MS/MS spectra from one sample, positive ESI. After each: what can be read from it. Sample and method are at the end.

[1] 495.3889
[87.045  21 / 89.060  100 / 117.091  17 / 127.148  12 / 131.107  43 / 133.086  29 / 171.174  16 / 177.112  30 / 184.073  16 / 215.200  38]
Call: Likely formula C26H54O8 ([M+H]+, ion C26H55O8+). Likely class: Organooxygen compounds. Observed at 5.3 min.
Peaks: m/z 215.200 C13H27O2+; m/z 184.073 C9H12O4+•; m/z 171.174 C11H23O+; m/z 131.107 C7H15O2+; m/z 127.148 C9H19+; m/z 117.091 C6H13O2+; m/z 89.060 C4H9O2+; m/z 87.045 C4H7O2+

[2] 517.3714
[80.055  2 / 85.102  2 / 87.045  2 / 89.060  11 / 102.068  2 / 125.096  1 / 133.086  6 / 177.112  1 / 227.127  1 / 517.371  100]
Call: Likely formula C26H54O8 ([M+Na]+, ion C26H54NaO8+). Likely class: Organooxygen compounds. This ion alone may not settle the call. Observed at 5.3 min.
Peaks: m/z 517.371 precursor; m/z 227.127 C12H19O4+; m/z 125.096 C8H13O+; m/z 89.060 C4H9O2+; m/z 87.045 C4H7O2+; m/z 85.102 C6H13+

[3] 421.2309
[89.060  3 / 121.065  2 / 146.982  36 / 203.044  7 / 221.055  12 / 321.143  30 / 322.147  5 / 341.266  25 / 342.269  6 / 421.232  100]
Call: Tentative: Tri(butoxyethyl)phosphate (C18H39O7P, [M+Na]+), CCCCOCCOP(=O)(OCCOCCCC)OCCOCCCC, or a close isomer. Observed at 5.3 min.
Peaks: m/z 421.232 precursor; m/z 321.143 C12H27NaO6P+; m/z 221.055 C6H15NaO5P+; m/z 203.044 C6H13NaO4P+; m/z 146.982 C2H5NaO4P+

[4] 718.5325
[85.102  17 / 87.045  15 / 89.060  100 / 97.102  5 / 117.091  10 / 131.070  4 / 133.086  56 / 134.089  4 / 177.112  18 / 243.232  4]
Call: Likely formula C35H72O13 ([M+NH4]+, ion C35H76NO13+). Likely class: Organooxygen compounds. Observed at 5.4 min.
Peaks: m/z 243.232 C15H31O2+; m/z 131.070 C6H11O3+; m/z 117.091 C6H13O2+; m/z 97.102 C7H13+; m/z 89.060 C4H9O2+; m/z 87.045 C4H7O2+; m/z 85.102 C6H13+
Structure candidates for C35H72O13 [M+NH4]+, most likely first: CCCCCCCCCCCOCCOCCOCCOCCOCCOCCOCCOCCOCCOCCOCCOCCO: 48%; other: 52%

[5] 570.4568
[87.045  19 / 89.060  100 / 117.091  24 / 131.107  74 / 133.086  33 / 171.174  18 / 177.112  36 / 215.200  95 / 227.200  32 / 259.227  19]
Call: Likely formula C29H60O9 ([M+NH4]+, ion C29H64NO9+). Likely class: Organooxygen compounds. Observed at 5.4 min.
Peaks: m/z 259.227 C15H31O3+; m/z 227.200 C14H27O2+; m/z 215.200 C13H27O2+; m/z 171.174 C11H23O+; m/z 131.107 C7H15O2+; m/z 117.091 C6H13O2+; m/z 89.060 C4H9O2+; m/z 87.045 C4H7O2+

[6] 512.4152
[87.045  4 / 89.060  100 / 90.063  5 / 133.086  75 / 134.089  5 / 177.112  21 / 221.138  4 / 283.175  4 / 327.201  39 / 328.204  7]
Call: Likely formula C26H54O8 ([M+NH4]+, ion C26H58NO8+). Likely class: Organooxygen compounds. Observed at 5.5 min.
Peaks: m/z 327.201 C14H31O8+; m/z 89.060 C4H9O2+; m/z 87.045 C4H7O2+
Structure candidates for C26H54O8 [M+NH4]+, most likely first: Dodecylheptaglycol, CCCCCCCCCCCCOCCOCCOCCOCCOCCOCCOCCO: 30%; CCCCCCCCCCC(C)OCCOCCOCCOCCOCCOCCOCCO (in silico): 5%; other: 65%

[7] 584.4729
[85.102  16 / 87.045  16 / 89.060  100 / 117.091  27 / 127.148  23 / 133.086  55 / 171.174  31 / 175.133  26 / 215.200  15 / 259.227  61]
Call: Likely formula C30H62O9 ([M+NH4]+, ion C30H66NO9+). Likely class: Organooxygen compounds. Observed at 5.5 min.
Peaks: m/z 259.227 C15H31O3+; m/z 215.200 C13H27O2+; m/z 175.133 C9H19O3+; m/z 171.174 C11H23O+; m/z 127.148 C9H19+; m/z 117.091 C6H13O2+; m/z 89.060 C4H9O2+; m/z 87.045 C4H7O2+; m/z 85.102 C6H13+

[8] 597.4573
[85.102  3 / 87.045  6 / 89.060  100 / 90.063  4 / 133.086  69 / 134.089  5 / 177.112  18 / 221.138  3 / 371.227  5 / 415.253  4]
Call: Likely formula C31H64O10 ([M+H]+, ion C31H65O10+). Observed at 5.6 min.
Peaks: m/z 415.253 C18H39O10+; m/z 371.227 C16H35O9+; m/z 89.060 C4H9O2+; m/z 87.045 C4H7O2+
Structure candidates for C31H64O10 [M+H]+, most likely first: CCCCCCCCCCCCCOCCOCCOCCOCCOCCOCCOCCOCCOCCO: 15%; other: 85%

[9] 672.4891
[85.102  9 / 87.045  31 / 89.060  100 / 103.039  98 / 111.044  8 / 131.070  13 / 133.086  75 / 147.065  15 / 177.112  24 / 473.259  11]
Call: Likely formula C33H66O12 ([M+NH4]+, ion C33H70NO12+). Observed at 5.6 min.
Peaks: m/z 473.259 C20H41O12+; m/z 147.065 C6H11O4+; m/z 131.070 C6H11O3+; m/z 111.044 C6H7O2+; m/z 103.039 C4H7O3+; m/z 89.060 C4H9O2+; m/z 87.045 C4H7O2+; m/z 85.102 C6H13+

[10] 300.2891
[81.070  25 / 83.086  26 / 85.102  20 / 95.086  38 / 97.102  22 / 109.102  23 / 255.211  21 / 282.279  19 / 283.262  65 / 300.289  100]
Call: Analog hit: Heptadecanoyl Ethanolamide | CCCCCCCCCCCCCCCCC(=O)NCCO | [M+H]+ | delta -14.0157 | -CH2. Ion C18H38NO2+, neutral C18H37NO2. The link is tentative. Observed at 5.6 min.
Peaks: m/z 300.289 precursor; m/z 283.262 C18H35O2+ (loss of NH3); m/z 282.279 C18H36NO+ (loss of H2O); m/z 109.102 C8H13+; m/z 97.102 C7H13+; m/z 95.086 C7H11+; m/z 85.102 C6H13+; m/z 83.086 C6H11+; m/z 81.070 C6H9+

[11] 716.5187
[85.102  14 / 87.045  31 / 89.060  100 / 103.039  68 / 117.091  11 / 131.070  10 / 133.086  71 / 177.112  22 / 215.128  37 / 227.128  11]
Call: Likely formula C35H70O13 ([M+NH4]+, ion C35H74NO13+). Observed at 5.6 min.
Peaks: m/z 227.128 C12H19O4+; m/z 215.128 C11H19O4+; m/z 131.070 C6H11O3+; m/z 117.091 C6H13O2+; m/z 103.039 C4H7O3+; m/z 89.060 C4H9O2+; m/z 87.045 C4H7O2+; m/z 85.102 C6H13+
Structure candidates for C35H70O13 [M+NH4]+, most likely first: CCCCCCCCCCCCCOCCOCCOCCOCCOCCOCCOCCOCCOCCOCCOCC(=O)O: 49%; other: 51%

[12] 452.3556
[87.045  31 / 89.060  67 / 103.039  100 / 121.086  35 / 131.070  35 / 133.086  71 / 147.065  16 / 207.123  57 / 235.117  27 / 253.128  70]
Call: Likely formula C23H46O7 ([M+NH4]+, ion C23H50NO7+). Observed at 5.6 min.
Peaks: m/z 253.128 C10H21O7+; m/z 235.117 C10H19O6+; m/z 207.123 C9H19O5+; m/z 147.065 C6H11O4+; m/z 131.070 C6H11O3+; m/z 121.086 C5H13O3+; m/z 103.039 C4H7O3+; m/z 89.060 C4H9O2+; m/z 87.045 C4H7O2+

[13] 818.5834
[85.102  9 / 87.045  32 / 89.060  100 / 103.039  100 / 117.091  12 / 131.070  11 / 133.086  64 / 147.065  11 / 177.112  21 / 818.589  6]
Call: Likely formula C40H80O15 ([M+NH4]+, ion C40H84NO15+). Likely class: Carboxylic acids and derivatives. Observed at 5.7 min.
Peaks: m/z 818.589 precursor; m/z 147.065 C6H11O4+; m/z 131.070 C6H11O3+; m/z 117.091 C6H13O2+; m/z 103.039 C4H7O3+; m/z 89.060 C4H9O2+; m/z 87.045 C4H7O2+; m/z 85.102 C6H13+
Structure candidates for C40H80O15 [M+NH4]+, most likely first: CCCCCCCCCCCCCCOCCOCCOCCOCCOCCOCCOCCOCCOCCOCCOCCOCCOCC(=O)O: 12%; other: 88%

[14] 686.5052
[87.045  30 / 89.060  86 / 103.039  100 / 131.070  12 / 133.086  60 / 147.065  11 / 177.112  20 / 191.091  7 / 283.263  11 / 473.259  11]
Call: Likely formula C34H68O12 ([M+NH4]+, ion C34H72NO12+). Likely class: Carboxylic acids and derivatives. Observed at 5.7 min.
Peaks: m/z 473.259 C20H41O12+; m/z 283.263 C18H35O2+; m/z 191.091 C8H15O5+; m/z 147.065 C6H11O4+; m/z 131.070 C6H11O3+; m/z 103.039 C4H7O3+; m/z 89.060 C4H9O2+; m/z 87.045 C4H7O2+
Structure candidates for C34H68O12 [M+NH4]+, most likely first: CCCCCCCCCCCCCCOCCOCCOCCOCCOCCOCCOCCOCCOCCOCC(=O)O: 11%; CCCCCCCCCCOCCOCCOCCOCCOCCOCCOCCOCCOCCOCC(=O)OC(C)(C)C: 7%; CCCCCCCCCCCCCCOC(=O)COCCOCCOCCOCCOCCOCCOCCOCCOCCO (in silico): 5%; other: 77%

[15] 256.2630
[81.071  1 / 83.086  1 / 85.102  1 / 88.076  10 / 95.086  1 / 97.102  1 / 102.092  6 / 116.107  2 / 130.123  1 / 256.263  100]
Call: [M+H]+ of C16H33NO. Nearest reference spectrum Palmitamide, CCCCCCCCCCCCCCCC(N)=O; the fit is partial, so an isomer is as likely. Branching and double-bond position are not determined by this spectrum. Observed at 5.7 min.
Peaks: m/z 256.263 precursor; m/z 130.123 C7H16NO+; m/z 116.107 C6H14NO+; m/z 102.092 C5H12NO+; m/z 97.102 C7H13+; m/z 95.086 C7H11+; m/z 88.076 C4H10NO+; m/z 85.102 C6H13+; m/z 83.086 C6H11+; m/z 81.071 C6H9+

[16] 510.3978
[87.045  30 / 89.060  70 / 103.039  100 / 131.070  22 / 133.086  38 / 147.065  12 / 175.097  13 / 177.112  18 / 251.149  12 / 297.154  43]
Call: Likely formula C26H52O8 ([M+NH4]+, ion C26H56NO8+). Observed at 5.7 min.
Peaks: m/z 297.154 C12H25O8+; m/z 251.149 C11H23O6+; m/z 175.097 C8H15O4+; m/z 147.065 C6H11O4+; m/z 131.070 C6H11O3+; m/z 103.039 C4H7O3+; m/z 89.060 C4H9O2+; m/z 87.045 C4H7O2+
Structure candidates for C26H52O8 [M+NH4]+, most likely first: CCCCCCCCCCCCCCOCCOCCOCCOCCOCCOCC(=O)O: 13%; other: 87%

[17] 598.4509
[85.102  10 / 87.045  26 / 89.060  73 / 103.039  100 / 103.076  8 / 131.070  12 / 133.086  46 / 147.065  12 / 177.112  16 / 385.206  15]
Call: Likely formula C30H60O10 ([M+NH4]+, ion C30H64NO10+). Likely class: Carboxylic acids and derivatives. Observed at 5.7 min.
Peaks: m/z 385.206 C16H33O10+; m/z 147.065 C6H11O4+; m/z 131.070 C6H11O3+; m/z 103.076 C5H11O2+; m/z 103.039 C4H7O3+; m/z 89.060 C4H9O2+; m/z 87.045 C4H7O2+; m/z 85.102 C6H13+

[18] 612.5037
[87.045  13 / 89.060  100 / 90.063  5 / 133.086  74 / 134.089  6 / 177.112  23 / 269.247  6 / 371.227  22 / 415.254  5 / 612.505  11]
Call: Likely formula C32H66O9 ([M+NH4]+, ion C32H70NO9+). Observed at 5.7 min.
Peaks: m/z 612.505 precursor; m/z 371.227 C16H35O9+; m/z 269.247 C17H33O2+; m/z 87.045 C4H7O2+
Structure candidates for C32H66O9 [M+NH4]+, most likely first: CCCCCCCCCCCCCCCCOCCOCCOCCOCCOCCOCCOCCOCCO: 49%; CCCCCCCCCCCCCCC(C)OCCOCCOCCOCCOCCOCCOCCOCCO (in silico): 3%; other: 48%

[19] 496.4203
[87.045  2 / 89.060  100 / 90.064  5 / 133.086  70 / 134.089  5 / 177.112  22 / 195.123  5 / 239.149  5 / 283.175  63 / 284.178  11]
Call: Likely formula C26H54O7 ([M+NH4]+, ion C26H58NO7+). Observed at 5.7 min.
Peaks: m/z 283.175 C12H27O7+; m/z 239.149 C10H23O6+; m/z 195.123 C8H19O5+
Structure candidates for C26H54O7 [M+NH4]+, most likely first: 3,6,9,12,15,18-Hexaoxadotriacontan-1-ol, CCCCCCCCCCCCCCOCCOCCOCCOCCOCCOCCO: 30%; CCCCCCCCCCCCC(C)OCCOCCOCCOCCOCCOCCO (in silico): 7%; other: 63%

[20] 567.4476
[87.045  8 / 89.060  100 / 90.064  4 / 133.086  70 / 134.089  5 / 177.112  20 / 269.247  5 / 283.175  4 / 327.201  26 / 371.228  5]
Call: Likely formula C30H62O9 ([M+H]+, ion C30H63O9+). Observed at 5.7 min.
Peaks: m/z 371.228 C16H35O9+; m/z 327.201 C14H31O8+; m/z 269.247 C17H33O2+; m/z 89.060 C4H9O2+; m/z 87.045 C4H7O2+
Structure candidates for C30H62O9 [M+H]+, most likely first: CCCCCCCCCCCCCCOCCOCCOCCOCCOCCOCCOCCOCCO: 30%; other: 70%

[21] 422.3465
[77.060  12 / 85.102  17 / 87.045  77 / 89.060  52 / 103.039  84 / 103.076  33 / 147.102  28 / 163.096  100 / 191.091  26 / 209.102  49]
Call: Likely formula C22H44O6 ([M+NH4]+, ion C22H48NO6+). Observed at 5.7 min.
Peaks: m/z 209.102 C8H17O6+; m/z 191.091 C8H15O5+; m/z 163.096 C7H15O4+; m/z 147.102 C7H15O3+; m/z 103.076 C5H11O2+; m/z 103.039 C4H7O3+; m/z 87.045 C4H7O2+; m/z 85.102 C6H13+; m/z 77.060 C3H9O2+
Structure candidates for C22H44O6 [M+NH4]+, most likely first: 2-[2-[2-(2-tetradecoxyethoxy)ethoxy]ethoxy]acetic acid, CCCCCCCCCCCCCCOCCOCCOCCOCC(=O)O: 18%; other: 82%

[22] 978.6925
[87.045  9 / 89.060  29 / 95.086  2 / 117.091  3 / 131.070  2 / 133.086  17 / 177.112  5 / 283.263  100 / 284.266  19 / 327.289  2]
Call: Likely formula C48H96O18 ([M+NH4]+, ion C48H100NO18+). Observed at 5.8 min.
Peaks: m/z 283.263 C18H35O2+; m/z 89.060 C4H9O2+; m/z 87.045 C4H7O2+
Structure candidates for C48H96O18 [M+NH4]+, most likely first: CCCCCCCCCCCCCCCC(=O)OCCOCCOCCOCCOCCOCCOCCOCCOCCOCCOCCOCCOCCOCCOCCOCCO (in silico): 22%; other: 78%

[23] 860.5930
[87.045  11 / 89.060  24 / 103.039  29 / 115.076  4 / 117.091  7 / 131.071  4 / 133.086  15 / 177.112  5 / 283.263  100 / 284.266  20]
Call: Likely formula C42H82O16 ([M+NH4]+, ion C42H86NO16+). Likely class: Carboxylic acids and derivatives. Observed at 5.8 min.
Peaks: m/z 283.263 C18H35O2+; m/z 117.091 C6H13O2+; m/z 115.076 C6H11O2+; m/z 103.039 C4H7O3+; m/z 89.060 C4H9O2+; m/z 87.045 C4H7O2+
Structure candidates for C42H82O16 [M+NH4]+, most likely first: CCCCCCCCCCCCCCCC(=O)OCCOCCOCCOCCOCCOCCOCCOCCOCCOCCOCCOCCOCC(=O)O: 30%; other: 70%

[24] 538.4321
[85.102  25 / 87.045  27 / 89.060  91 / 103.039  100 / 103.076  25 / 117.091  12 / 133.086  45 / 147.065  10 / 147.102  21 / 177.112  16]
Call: Likely formula C28H56O8 ([M+NH4]+, ion C28H60NO8+). Observed at 6.0 min.
Peaks: m/z 147.102 C7H15O3+; m/z 147.065 C6H11O4+; m/z 117.091 C6H13O2+; m/z 103.076 C5H11O2+; m/z 103.039 C4H7O3+; m/z 87.045 C4H7O2+; m/z 85.102 C6H13+
Structure candidates for C28H56O8 [M+NH4]+, most likely first: CCCCCCCCCCCCCCCCOCCOCCOCCOCCOCCOCC(=O)O: 27%; other: 73%

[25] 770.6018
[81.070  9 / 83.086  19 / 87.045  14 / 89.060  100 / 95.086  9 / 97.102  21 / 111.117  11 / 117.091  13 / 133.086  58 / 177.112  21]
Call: Likely formula C40H80O12 ([M+NH4]+, ion C40H84NO12+). Observed at 6.0 min.
Peaks: m/z 117.091 C6H13O2+; m/z 111.117 C8H15+; m/z 97.102 C7H13+; m/z 95.086 C7H11+; m/z 89.060 C4H9O2+; m/z 87.045 C4H7O2+; m/z 83.086 C6H11+; m/z 81.070 C6H9+
Structure candidates for C40H80O12 [M+NH4]+, most likely first: CCCCCCCCC=CCCCCCCCCOCCOCCOCCOCCOCCOCCOCCOCCOCCOCCOCCO (in silico): 20%; other: 80%

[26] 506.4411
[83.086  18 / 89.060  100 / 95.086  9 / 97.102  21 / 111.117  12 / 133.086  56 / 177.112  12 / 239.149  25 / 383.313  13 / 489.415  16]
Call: Likely formula C28H56O6 ([M+NH4]+, ion C28H60NO6+). Likely class: Organooxygen compounds. Observed at 6.1 min.
Peaks: m/z 489.415 C28H57O6+ (loss of NH3); m/z 239.149 C10H23O6+; m/z 111.117 C8H15+; m/z 97.102 C7H13+; m/z 95.086 C7H11+; m/z 83.086 C6H11+
Structure candidates for C28H56O6 [M+NH4]+, most likely first: CCCCCCCCC=CCCCCCCCCOCCOCCOCCOCCOCCO: 49%; other: 51%

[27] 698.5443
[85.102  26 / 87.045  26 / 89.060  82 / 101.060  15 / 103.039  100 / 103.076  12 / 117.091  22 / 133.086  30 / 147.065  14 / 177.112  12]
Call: Likely formula C36H72O11 ([M+NH4]+, ion C36H76NO11+). Likely class: Carboxylic acids and derivatives. Observed at 6.2 min.
Peaks: m/z 147.065 C6H11O4+; m/z 117.091 C6H13O2+; m/z 103.076 C5H11O2+; m/z 103.039 C4H7O3+; m/z 101.060 C5H9O2+; m/z 89.060 C4H9O2+; m/z 87.045 C4H7O2+; m/z 85.102 C6H13+
Structure candidates for C36H72O11 [M+NH4]+, most likely first: CCCCCCCCCCCCCCCCCCOCCOCCOCCOCCOCCOCCOCCOCCOCC(=O)O: 49%; other: 51%

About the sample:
Source given for the study: environmental samples
Instrument: Q Exactive
Preparation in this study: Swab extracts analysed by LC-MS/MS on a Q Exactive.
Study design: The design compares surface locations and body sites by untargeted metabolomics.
Material: car surface swab
Project: MS Human habitat Group 3
